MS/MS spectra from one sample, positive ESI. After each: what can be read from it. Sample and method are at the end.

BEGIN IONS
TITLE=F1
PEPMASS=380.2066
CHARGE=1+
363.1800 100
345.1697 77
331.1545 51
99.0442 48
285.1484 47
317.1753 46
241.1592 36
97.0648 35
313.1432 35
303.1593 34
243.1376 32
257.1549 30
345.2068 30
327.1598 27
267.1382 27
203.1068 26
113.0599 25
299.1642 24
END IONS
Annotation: C20H30NO6+; most likely C20H26O6 as [M+NH4]+. No structure assigned. It comes off at 8.5 min.
Annotated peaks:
  97.0648: C6H9O+
  99.0442: C5H7O2+
  113.0599: C6H9O2+
  203.1068: C13H15O2+
  241.1592: C17H21O+
  243.1376: C16H19O2+
  267.1382: C18H19O2+
  285.1484: C18H21O3+
  299.1642: C19H23O3+
  303.1593: C18H23O4+
  313.1432: C19H21O4+
  317.1753: C19H25O4+
  327.1598: C20H23O4+
  331.1545: C19H23O5+
  345.1697: C20H25O5+
  363.1800: C20H27O6+

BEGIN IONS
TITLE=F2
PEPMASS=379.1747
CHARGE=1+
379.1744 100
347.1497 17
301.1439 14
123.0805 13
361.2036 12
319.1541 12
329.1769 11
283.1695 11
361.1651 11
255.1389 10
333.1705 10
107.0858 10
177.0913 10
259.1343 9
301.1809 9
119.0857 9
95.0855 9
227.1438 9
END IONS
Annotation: Composition C20H27O7+; not identified further. It comes off at 8.4 min.
Annotated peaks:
  95.0855: C7H11+
  107.0858: C8H11+
  119.0857: C9H11+
  123.0805: C8H11O+
  177.0913: C11H13O2+
  227.1438: C16H19O+
  255.1389: C17H19O2+
  283.1695: C19H23O2+
  301.1439: C18H21O4+
  301.1809: C19H25O3+
  319.1541: C18H23O5+
  333.1705: C19H25O5+
  347.1497: C19H23O6+
  361.1651: C20H25O6+
  379.1744: precursor

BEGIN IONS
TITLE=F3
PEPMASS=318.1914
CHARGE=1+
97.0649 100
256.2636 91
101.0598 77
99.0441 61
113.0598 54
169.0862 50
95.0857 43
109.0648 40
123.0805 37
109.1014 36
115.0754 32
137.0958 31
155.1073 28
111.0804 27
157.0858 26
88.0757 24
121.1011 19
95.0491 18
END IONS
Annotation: Composition C15H28NO6+; not identified further. It comes off at 8.9 min.
Annotated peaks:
  95.0491: C6H7O+
  95.0857: C7H11+
  97.0649: C6H9O+
  99.0441: C5H7O2+
  101.0598: C5H9O2+
  109.0648: C7H9O+
  109.1014: C8H13+
  111.0804: C7H11O+
  113.0598: C6H9O2+
  115.0754: C6H11O2+
  121.1011: C9H13+
  123.0805: C8H11O+
  137.0958: C9H13O+
  155.1073: C9H15O2+
  157.0858: C8H13O3+
  169.0862: C9H13O3+

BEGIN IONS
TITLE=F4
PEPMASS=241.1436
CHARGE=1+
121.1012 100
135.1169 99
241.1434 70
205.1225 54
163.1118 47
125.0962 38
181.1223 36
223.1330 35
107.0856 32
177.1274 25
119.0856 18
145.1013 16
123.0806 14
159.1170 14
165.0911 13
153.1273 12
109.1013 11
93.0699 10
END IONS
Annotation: C13H21O4+; most likely C13H20O4 as [M+H]+. No structure assigned. It comes off at 8.4 min.
Annotated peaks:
  93.0699: C7H9+
  107.0856: C8H11+
  109.1013: C8H13+
  119.0856: C9H11+
  121.1012: C9H13+
  123.0806: C8H11O+
  125.0962: C8H13O+
  135.1169: C10H15+
  145.1013: C11H13+
  153.1273: C10H17O+
  159.1170: C12H15+
  163.1118: C11H15O+
  165.0911: C10H13O2+
  177.1274: C12H17O+
  181.1223: C11H17O2+
  205.1225: C13H17O2+
  223.1330: C13H19O3+
  241.1434: precursor

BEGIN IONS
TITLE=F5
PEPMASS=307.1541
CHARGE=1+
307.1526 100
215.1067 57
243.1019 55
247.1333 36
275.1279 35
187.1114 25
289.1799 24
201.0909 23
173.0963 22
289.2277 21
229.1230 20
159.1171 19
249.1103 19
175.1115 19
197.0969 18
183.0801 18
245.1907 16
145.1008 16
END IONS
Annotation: Composition C17H23O5+; not identified further. It comes off at 8.8 min.
Annotated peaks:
  145.1008: C11H13+
  159.1171: C12H15+
  173.0963: C12H13O+
  175.1115: C12H15O+
  187.1114: C13H15O+
  197.0969: C14H13O+
  201.0909: C13H13O2+
  215.1067: C14H15O2+
  229.1230: C15H17O2+
  243.1019: C15H15O3+
  247.1333: C15H19O3+
  275.1279: C16H19O4+
  307.1526: precursor

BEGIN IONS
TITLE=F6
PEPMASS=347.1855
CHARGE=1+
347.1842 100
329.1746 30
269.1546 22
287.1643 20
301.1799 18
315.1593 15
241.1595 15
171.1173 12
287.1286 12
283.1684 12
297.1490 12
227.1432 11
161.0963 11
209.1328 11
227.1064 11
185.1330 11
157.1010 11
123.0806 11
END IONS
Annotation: Composition C20H27O5+; not identified further. It comes off at 8.6 min.
Annotated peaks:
  123.0806: C8H11O+
  157.1010: C12H13+
  161.0963: C11H13O+
  171.1173: C13H15+
  185.1330: C14H17+
  209.1328: C16H17+
  227.1064: C15H15O2+
  227.1432: C16H19O+
  241.1595: C17H21O+
  269.1546: C18H21O2+
  283.1684: C19H23O2+
  287.1286: C17H19O4+
  287.1643: C18H23O3+
  297.1490: C19H21O3+
  301.1799: C19H25O3+
  315.1593: C19H23O4+
  329.1746: C20H25O4+
  347.1842: precursor

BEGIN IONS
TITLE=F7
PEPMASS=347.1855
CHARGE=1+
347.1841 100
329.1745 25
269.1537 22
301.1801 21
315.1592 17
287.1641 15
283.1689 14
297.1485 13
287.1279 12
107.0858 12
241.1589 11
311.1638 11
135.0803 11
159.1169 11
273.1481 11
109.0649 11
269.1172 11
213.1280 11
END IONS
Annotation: Composition C20H27O5+; not identified further. It comes off at 8.9 min.
Annotated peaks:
  107.0858: C8H11+
  109.0649: C7H9O+
  135.0803: C9H11O+
  159.1169: C12H15+
  213.1280: C15H17O+
  241.1589: C17H21O+
  269.1172: C17H17O3+
  269.1537: C18H21O2+
  273.1481: C17H21O3+
  283.1689: C19H23O2+
  287.1279: C17H19O4+
  287.1641: C18H23O3+
  297.1485: C19H21O3+
  301.1801: C19H25O3+
  311.1638: C20H23O3+
  315.1592: C19H23O4+
  329.1745: C20H25O4+
  347.1841: precursor

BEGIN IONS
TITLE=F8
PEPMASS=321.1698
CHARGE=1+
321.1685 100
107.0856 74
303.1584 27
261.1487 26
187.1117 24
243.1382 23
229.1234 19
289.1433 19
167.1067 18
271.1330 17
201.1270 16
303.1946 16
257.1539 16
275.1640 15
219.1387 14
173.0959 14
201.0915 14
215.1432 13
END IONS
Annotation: Composition C18H25O5+; not identified further. It comes off at 8.6 min.
Annotated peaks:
  107.0856: C8H11+
  167.1067: C10H15O2+
  173.0959: C12H13O+
  187.1117: C13H15O+
  201.0915: C13H13O2+
  201.1270: C14H17O+
  215.1432: C15H19O+
  219.1387: C14H19O2+
  229.1234: C15H17O2+
  243.1382: C16H19O2+
  257.1539: C17H21O2+
  261.1487: C16H21O3+
  271.1330: C17H19O3+
  275.1640: C17H23O3+
  289.1433: C17H21O4+
  303.1584: C18H23O4+
  321.1685: precursor

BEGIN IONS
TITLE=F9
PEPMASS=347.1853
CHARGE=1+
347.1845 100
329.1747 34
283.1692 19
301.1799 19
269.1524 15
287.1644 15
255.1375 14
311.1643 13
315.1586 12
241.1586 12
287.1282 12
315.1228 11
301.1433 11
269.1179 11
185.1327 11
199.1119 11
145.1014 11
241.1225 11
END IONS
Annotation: Composition C20H27O5+; not identified further. It comes off at 8.4 min.
Annotated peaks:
  145.1014: C11H13+
  185.1327: C14H17+
  199.1119: C14H15O+
  241.1225: C16H17O2+
  241.1586: C17H21O+
  255.1375: C17H19O2+
  269.1179: C17H17O3+
  283.1692: C19H23O2+
  287.1282: C17H19O4+
  287.1644: C18H23O3+
  301.1433: C18H21O4+
  301.1799: C19H25O3+
  311.1643: C20H23O3+
  315.1586: C19H23O4+
  329.1747: C20H25O4+
  347.1845: precursor

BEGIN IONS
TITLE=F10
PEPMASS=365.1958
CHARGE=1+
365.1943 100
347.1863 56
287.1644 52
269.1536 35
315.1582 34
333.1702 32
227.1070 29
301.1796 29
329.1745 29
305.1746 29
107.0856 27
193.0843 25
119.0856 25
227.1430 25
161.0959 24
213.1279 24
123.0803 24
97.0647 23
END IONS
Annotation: C20H29O6+; most likely C20H28O6 as [M+H]+. No structure assigned. It comes off at 8.7 min.
Annotated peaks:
  97.0647: C6H9O+
  107.0856: C8H11+
  119.0856: C9H11+
  123.0803: C8H11O+
  161.0959: C11H13O+
  213.1279: C15H17O+
  227.1430: C16H19O+
  269.1536: C18H21O2+
  287.1644: C18H23O3+
  301.1796: C19H25O3+
  305.1746: C18H25O4+
  315.1582: C19H23O4+
  329.1745: C20H25O4+
  333.1702: C19H25O5+
  347.1863: C20H27O5+
  365.1943: precursor

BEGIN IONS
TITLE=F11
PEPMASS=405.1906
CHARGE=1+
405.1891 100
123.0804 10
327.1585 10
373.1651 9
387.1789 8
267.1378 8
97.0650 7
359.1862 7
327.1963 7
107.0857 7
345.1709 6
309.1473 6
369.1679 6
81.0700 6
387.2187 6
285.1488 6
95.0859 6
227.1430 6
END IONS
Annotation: C22H29O7+; most likely C22H28O7 as [M+H]+. No structure assigned. Class: Prenol lipids. It comes off at 8.4 min.
Annotated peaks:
  81.0700: C6H9+
  95.0859: C7H11+
  97.0650: C6H9O+
  107.0857: C8H11+
  123.0804: C8H11O+
  227.1430: C16H19O+
  267.1378: C18H19O2+
  285.1488: C18H21O3+
  327.1585: C20H23O4+
  327.1963: C21H27O3+
  345.1709: C20H25O5+
  359.1862: C21H27O5+
  373.1651: C21H25O6+
  405.1891: precursor

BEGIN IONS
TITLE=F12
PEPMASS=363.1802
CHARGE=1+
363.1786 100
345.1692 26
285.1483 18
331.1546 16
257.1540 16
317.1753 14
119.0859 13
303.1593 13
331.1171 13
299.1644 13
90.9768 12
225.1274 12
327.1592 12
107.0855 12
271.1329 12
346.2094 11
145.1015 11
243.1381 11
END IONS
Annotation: Composition C20H27O6+; not identified further. It comes off at 8.4 min.
Annotated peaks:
  107.0855: C8H11+
  119.0859: C9H11+
  145.1015: C11H13+
  225.1274: C16H17O+
  243.1381: C16H19O2+
  257.1540: C17H21O2+
  271.1329: C17H19O3+
  285.1483: C18H21O3+
  299.1644: C19H23O3+
  303.1593: C18H23O4+
  317.1753: C19H25O4+
  327.1592: C20H23O4+
  331.1546: C19H23O5+
  345.1692: C20H25O5+
  363.1786: precursor

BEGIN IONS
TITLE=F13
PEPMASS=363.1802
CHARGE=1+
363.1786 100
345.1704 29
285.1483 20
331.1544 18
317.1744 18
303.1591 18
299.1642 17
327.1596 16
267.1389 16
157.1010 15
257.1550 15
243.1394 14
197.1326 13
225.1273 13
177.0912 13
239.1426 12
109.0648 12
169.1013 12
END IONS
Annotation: C20H27O6+; most likely C20H26O6 as [M+H]+. No structure assigned. It comes off at 8.3 min.
Annotated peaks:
  109.0648: C7H9O+
  157.1010: C12H13+
  169.1013: C13H13+
  177.0912: C11H13O2+
  197.1326: C15H17+
  225.1273: C16H17O+
  239.1426: C17H19O+
  267.1389: C18H19O2+
  285.1483: C18H21O3+
  299.1642: C19H23O3+
  303.1591: C18H23O4+
  317.1744: C19H25O4+
  327.1596: C20H23O4+
  331.1544: C19H23O5+
  345.1704: C20H25O5+
  363.1786: precursor

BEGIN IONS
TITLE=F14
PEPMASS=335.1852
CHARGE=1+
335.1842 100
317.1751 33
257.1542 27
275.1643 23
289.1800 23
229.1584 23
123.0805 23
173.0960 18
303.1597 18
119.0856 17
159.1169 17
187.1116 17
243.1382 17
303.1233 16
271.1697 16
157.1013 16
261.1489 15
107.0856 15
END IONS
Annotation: Composition C19H27O5+; not identified further. It comes off at 8.7 min.
Annotated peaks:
  107.0856: C8H11+
  119.0856: C9H11+
  123.0805: C8H11O+
  157.1013: C12H13+
  159.1169: C12H15+
  173.0960: C12H13O+
  187.1116: C13H15O+
  229.1584: C16H21O+
  243.1382: C16H19O2+
  257.1542: C17H21O2+
  261.1489: C16H21O3+
  271.1697: C18H23O2+
  275.1643: C17H23O3+
  289.1800: C18H25O3+
  303.1597: C18H23O4+
  317.1751: C19H25O4+
  335.1842: precursor

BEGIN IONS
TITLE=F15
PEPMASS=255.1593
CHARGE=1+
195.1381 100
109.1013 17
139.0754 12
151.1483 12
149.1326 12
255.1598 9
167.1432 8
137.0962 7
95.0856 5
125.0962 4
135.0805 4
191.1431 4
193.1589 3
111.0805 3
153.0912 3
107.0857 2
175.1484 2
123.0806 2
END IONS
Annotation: Composition C14H23O4+; not identified further. It comes off at 8.4 min.
Annotated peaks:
  95.0856: C7H11+
  109.1013: C8H13+
  125.0962: C8H13O+
  135.0805: C9H11O+
  137.0962: C9H13O+
  139.0754: C8H11O2+
  149.1326: C11H17+
  151.1483: C11H19+
  167.1432: C11H19O+
  195.1381: C12H19O2+
  255.1598: precursor

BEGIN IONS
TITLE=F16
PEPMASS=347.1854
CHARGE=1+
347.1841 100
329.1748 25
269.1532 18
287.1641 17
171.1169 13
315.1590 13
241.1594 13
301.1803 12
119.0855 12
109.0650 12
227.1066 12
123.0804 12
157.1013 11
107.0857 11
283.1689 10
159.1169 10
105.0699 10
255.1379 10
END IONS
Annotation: Composition C20H27O5+; not identified further. It comes off at 9.1 min.
Annotated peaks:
  105.0699: C8H9+
  107.0857: C8H11+
  109.0650: C7H9O+
  119.0855: C9H11+
  123.0804: C8H11O+
  157.1013: C12H13+
  159.1169: C12H15+
  171.1169: C13H15+
  227.1066: C15H15O2+
  241.1594: C17H21O+
  255.1379: C17H19O2+
  269.1532: C18H21O2+
  283.1689: C19H23O2+
  287.1641: C18H23O3+
  301.1803: C19H25O3+
  315.1590: C19H23O4+
  329.1748: C20H25O4+
  347.1841: precursor

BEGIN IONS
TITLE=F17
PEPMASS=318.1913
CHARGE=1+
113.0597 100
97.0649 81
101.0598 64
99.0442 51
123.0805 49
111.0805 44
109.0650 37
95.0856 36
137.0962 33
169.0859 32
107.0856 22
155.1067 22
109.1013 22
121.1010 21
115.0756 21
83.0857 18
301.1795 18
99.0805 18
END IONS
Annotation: C15H28NO6+; most likely C15H24O6 as [M+NH4]+. No structure assigned. It comes off at 8.6 min.
Annotated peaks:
  83.0857: C6H11+
  95.0856: C7H11+
  97.0649: C6H9O+
  99.0442: C5H7O2+
  99.0805: C6H11O+
  101.0598: C5H9O2+
  107.0856: C8H11+
  109.0650: C7H9O+
  109.1013: C8H13+
  111.0805: C7H11O+
  113.0597: C6H9O2+
  115.0756: C6H11O2+
  121.1010: C9H13+
  123.0805: C8H11O+
  137.0962: C9H13O+
  155.1067: C9H15O2+
  169.0859: C9H13O3+

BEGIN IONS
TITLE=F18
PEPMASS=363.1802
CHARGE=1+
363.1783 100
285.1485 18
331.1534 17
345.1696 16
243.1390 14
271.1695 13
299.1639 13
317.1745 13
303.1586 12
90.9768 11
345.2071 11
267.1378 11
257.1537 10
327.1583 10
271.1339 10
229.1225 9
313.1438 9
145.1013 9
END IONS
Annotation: Composition C20H27O6+; not identified further. It comes off at 8.5 min.
Annotated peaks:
  145.1013: C11H13+
  229.1225: C15H17O2+
  243.1390: C16H19O2+
  257.1537: C17H21O2+
  267.1378: C18H19O2+
  271.1339: C17H19O3+
  271.1695: C18H23O2+
  285.1485: C18H21O3+
  299.1639: C19H23O3+
  303.1586: C18H23O4+
  313.1438: C19H21O4+
  317.1745: C19H25O4+
  327.1583: C20H23O4+
  331.1534: C19H23O5+
  345.1696: C20H25O5+
  363.1783: precursor

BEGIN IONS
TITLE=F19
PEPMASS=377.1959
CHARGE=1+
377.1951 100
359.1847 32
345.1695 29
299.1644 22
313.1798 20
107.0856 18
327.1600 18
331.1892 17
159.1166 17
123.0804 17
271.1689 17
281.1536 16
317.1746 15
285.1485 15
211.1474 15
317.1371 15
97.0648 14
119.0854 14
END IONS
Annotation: C21H29O6+; most likely C21H28O6 as [M+H]+. No structure assigned. Class: Prenol lipids. It comes off at 8.6 min.
Annotated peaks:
  97.0648: C6H9O+
  107.0856: C8H11+
  119.0854: C9H11+
  123.0804: C8H11O+
  159.1166: C12H15+
  211.1474: C16H19+
  271.1689: C18H23O2+
  281.1536: C19H21O2+
  285.1485: C18H21O3+
  299.1644: C19H23O3+
  313.1798: C20H25O3+
  317.1746: C19H25O4+
  327.1600: C20H23O4+
  345.1695: C20H25O5+
  359.1847: C21H27O5+
  377.1951: precursor

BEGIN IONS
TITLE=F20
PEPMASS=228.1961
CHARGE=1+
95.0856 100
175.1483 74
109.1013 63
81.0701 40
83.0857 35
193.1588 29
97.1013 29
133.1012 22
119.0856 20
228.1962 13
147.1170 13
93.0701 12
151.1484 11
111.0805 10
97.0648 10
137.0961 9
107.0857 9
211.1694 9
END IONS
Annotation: Composition C13H26NO2+; not identified further. Class: Fatty Acyls. It comes off at 8.3 min.
Annotated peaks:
  81.0701: C6H9+
  83.0857: C6H11+
  93.0701: C7H9+
  95.0856: C7H11+
  97.0648: C6H9O+
  97.1013: C7H13+
  107.0857: C8H11+
  109.1013: C8H13+
  111.0805: C7H11O+
  119.0856: C9H11+
  133.1012: C10H13+
  147.1170: C11H15+
  151.1484: C11H19+
  175.1483: C13H19+
  193.1588: C13H21O+
  211.1694: C13H23O2+
  228.1962: precursor

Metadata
Source given for the study: environmental samples
Mass spectrometer: Q Exactive
Preparation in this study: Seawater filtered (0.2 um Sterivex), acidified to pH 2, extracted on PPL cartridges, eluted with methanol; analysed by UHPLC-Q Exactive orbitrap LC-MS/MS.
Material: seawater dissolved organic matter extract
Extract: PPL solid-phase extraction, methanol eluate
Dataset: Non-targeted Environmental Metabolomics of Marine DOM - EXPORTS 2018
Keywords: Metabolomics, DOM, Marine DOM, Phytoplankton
